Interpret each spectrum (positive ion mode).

{"title": "S1", "precursor": 161.0819, "z": "1+", "peaks": [[120.0558, 100, "C6H6N3+ (C2H3N lost)"], [161.0821, 100, "C8H9N4+ (precursor)"], [93.0452, 71, "C5H5N2+ (C3H4N2 lost)"], [121.0636, 29, "C6H7N3+•"], [96.0448, 28], [119.0606, 22, "C7H7N2+ (CH2N2 lost)"], [95.0608, 20, "C5H7N2+ (C3H2N2 lost)"], [134.0713, 19, "C7H8N3+ (HCN lost)"], [79.0296, 12, "C4H3N2+ (C4H6N2 lost)"], [92.0499, 10, "C6H6N+ (C2H3N3 lost)"]]}
Annotation: Composition C8H9N4+; not identified further. (p = 1.00). Retention time: 0.3 min.

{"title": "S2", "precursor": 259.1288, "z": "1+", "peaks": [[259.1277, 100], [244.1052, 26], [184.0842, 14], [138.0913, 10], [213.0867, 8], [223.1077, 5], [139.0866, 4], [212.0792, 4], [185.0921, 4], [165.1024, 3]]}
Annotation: Unknown. Retention time: 0.8 min.

{"title": "S3", "precursor": 166.0862, "z": "1+", "peaks": [[166.0862, 100, "C9H12NO2+ (precursor)"], [148.0757, 23, "C9H10NO+ (H2O lost)"], [120.0810, 3, "C8H10N+ (CH2O2 lost)"], [138.0913, 3, "C8H12NO+ (CO lost)"], [136.0758, 2, "C8H10NO+ (CH2O lost)"], [121.0651, 2, "C8H9O+ (CH3NO lost)"], [138.0552, 2, "C7H8NO2+ (C2H4 lost)"], [137.0836, 1], [134.0602, 1, "C8H8NO+ (CH4O lost)"], [148.1116, 1]]}
Annotation: Ion C9H12NO2+, likely [M+H]+ of C9H11NO2; structure open. (p = 0.96). Retention time: 1.0 min.

{"title": "S4", "precursor": 250.1435, "z": "1+", "peaks": [[250.1445, 100, "C14H20NO3+ (precursor)"], [192.1018, 5, "C11H14NO2+ (C3H6O lost)"], [232.1320, 3], [176.1061, 2], [233.1297, 2], [162.0916, 2, "C10H12NO+ (C4H8O2 lost)"], [205.0977, 1], [226.9231, 1], [191.0819, 1], [232.1114, 1]]}
Annotation: Composition C14H20NO3+; not identified further. (p = 0.92). Retention time: 1.0 min.

{"title": "S5", "precursor": 301.1390, "z": "1+", "peaks": [[301.1397, 100, "C13H21N2O6+ (precursor)"], [257.0767, 22, "C10H13N2O6+ (C3H8 lost)"], [213.0868, 22, "C9H13N2O4+ (C4H8O2 lost)"], [286.1157, 16, "C12H18N2O6+•"], [242.1260, 9, "C11H18N2O4+•"], [209.0561, 6], [239.1503, 6], [165.0659, 5, "C8H9N2O2+"], [86.0970, 3, "C5H12N+"], [193.0975, 3, "C10H13N2O2+"]]}
Annotation: Ion C13H21N2O6+, likely [M+H]+ of C13H20N2O6; structure open. Class: Carboxylic acids and derivatives. (p = 0.94). Retention time: 1.0 min.

{"title": "S6", "precursor": 324.1008, "z": "1+", "peaks": [[324.1029, 100, "C14H18N3O4S+ (precursor)"], [193.0430, 63, "C9H9N2OS+"], [127.0325, 41, "C5H7N2S+"], [95.0608, 34, "C5H7N2+"], [96.0687, 31], [249.0688, 28, "C12H13N2O2S+ (C2H5NO2 lost)"], [280.1111, 19, "C13H18N3O2S+ (CO2 lost)"], [138.1025, 19, "C7H12N3+"], [237.0691, 18, "C11H13N2O2S+ (C3H5NO2 lost)"], [129.0481, 17, "C5H9N2S+"]]}
Annotation: Composition C14H18N3O4S+; not identified further. (p = 0.93). Retention time: 1.0 min.

{"title": "S7", "precursor": 285.1441, "z": "1+", "peaks": [[285.1441, 100, "C13H21N2O5+ (precursor)"], [197.0919, 33, "C9H13N2O3+ (C4H8O2 lost)"], [241.0818, 22, "C10H13N2O5+ (C3H8 lost)"], [226.1310, 17, "C11H18N2O3+•"], [270.1208, 16, "C12H18N2O5+•"], [239.1035, 3, "C11H15N2O4+ (C2H6O lost)"], [267.1333, 3], [225.1244, 2], [195.1129, 2, "C10H15N2O2+ (C3H6O3 lost)"], [111.0440, 1]]}
Annotation: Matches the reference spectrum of Palythene. Formula C13H20N2O5, ion [M+H]+, structure C(N=C1CC(O)(CO)CC(NC=CC)=C1OC)C(=O)O. The isomer CCC=NC1=C(OC)C(=NCC(=O)O)CC(O)(CO)C1 fits about as well. Retention time: 1.1 min.

{"title": "S8", "precursor": 194.1174, "z": "1+", "peaks": [[194.1174, 100, "C11H16NO2+ (precursor)"], [176.1068, 40, "C11H14NO+ (H2O lost)"], [134.0965, 18, "C9H12N+ (C2H4O2 lost)"], [148.1120, 14, "C10H14N+ (CH2O2 lost)"], [136.0757, 13, "C8H10NO+ (C3H6O lost)"], [135.0441, 6, "C8H7O2+ (C3H9N lost)"], [121.0888, 6], [148.0754, 3, "C9H10NO+ (C2H6O lost)"], [176.0706, 3], [151.0749, 3, "C9H11O2+ (C2H5N lost)"]]}
Annotation: Ion C11H16NO2+, likely [M+H]+ of C11H15NO2; structure open. (p = 0.88). Retention time: 1.2 min.

{"title": "S9", "precursor": 285.1442, "z": "1+", "peaks": [[285.1443, 100, "C13H21N2O5+ (precursor)"], [197.0921, 34, "C9H13N2O3+ (C4H8O2 lost)"], [241.0818, 20, "C10H13N2O5+ (C3H8 lost)"], [270.1210, 17, "C12H18N2O5+•"], [226.1311, 16, "C11H18N2O3+•"], [195.1127, 3, "C10H15N2O2+ (C3H6O3 lost)"], [239.1032, 2, "C11H15N2O4+ (C2H6O lost)"], [267.1331, 2], [122.0965, 1], [138.0548, 1]]}
Annotation: Palythene, CC=CNC1=C(OC)C(=NCC(=O)O)CC(O)(CO)C1; C13H20N2O5, [M+H]+. No standard was run. Class: Carboxylic acids and derivatives. (p = 0.98). Retention time: 1.2 min.
Possible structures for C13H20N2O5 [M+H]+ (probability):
  Palythene, CC=CNC1=C(OC)C(=NCC(=O)O)CC(O)(CO)C1, p=98%
  something else, p=2%

{"title": "S10", "precursor": 194.1175, "z": "1+", "peaks": [[194.1171, 100, "C11H16NO2+ (precursor)"], [176.1069, 65, "C11H14NO+ (H2O lost)"], [134.0965, 39, "C9H12N+ (C2H4O2 lost)"], [136.0757, 19, "C8H10NO+ (C3H6O lost)"], [135.0442, 8, "C8H7O2+ (C3H9N lost)"], [151.0757, 8, "C9H11O2+ (C2H5N lost)"], [148.1120, 6, "C10H14N+ (CH2O2 lost)"], [165.0912, 4, "C10H13O2+ (CH3N lost)"], [148.0761, 3, "C9H10NO+ (C2H6O lost)"], [176.0710, 3]]}
Annotation: Ion C11H16NO2+, likely [M+H]+ of C11H15NO2; structure open. (p = 0.85). Retention time: 1.3 min.

{"title": "S11", "precursor": 273.1441, "z": "1+", "peaks": [[88.0762, 100, "C4H10NO+"], [231.1340, 94, "C10H19N2O4+ (C2H2O lost)"], [214.1076, 33, "C10H16NO4+ (C2H5NO lost)"], [213.1232, 24, "C10H17N2O3+ (C2H4O2 lost)"], [110.0605, 14, "C6H8NO+"], [182.0812, 10, "C9H12NO3+ (C3H9NO2 lost)"], [140.0707, 8, "C7H10NO2+"], [142.0863, 7, "C7H12NO2+"], [255.1487, 7], [136.0760, 6, "C8H10NO+"]]}
Annotation: Composition C12H21N2O5+; not identified further. (p = 0.99). Retention time: 1.3 min.

{"title": "S12", "precursor": 180.1018, "z": "1+", "peaks": [[180.1016, 100, "C10H14NO2+ (precursor)"], [162.0913, 99, "C10H12NO+ (H2O lost)"], [152.0706, 31, "C8H10NO2+ (C2H4 lost)"], [134.0965, 24, "C9H12N+ (CH2O2 lost)"], [162.1275, 4], [121.0650, 4], [138.0913, 4], [152.1066, 3], [148.0759, 3], [120.0810, 3]]}
Annotation: Ion C10H14NO2+, likely [M+H]+ of C10H13NO2; structure open. (p = 0.82). Retention time: 1.3 min.

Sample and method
Source given for the study: environmental samples
Acquired on: Q Exactive
Treatment: xenobiotic mix spike
Material: seawater extracted on PPL resin
Dose: 10 ng
Storage ph: 7
Setting: coastal seawater pier
Time: 20 h
Title: Ocean Xenobiotoc PPL Extraction Efficiency Experiment
Tags: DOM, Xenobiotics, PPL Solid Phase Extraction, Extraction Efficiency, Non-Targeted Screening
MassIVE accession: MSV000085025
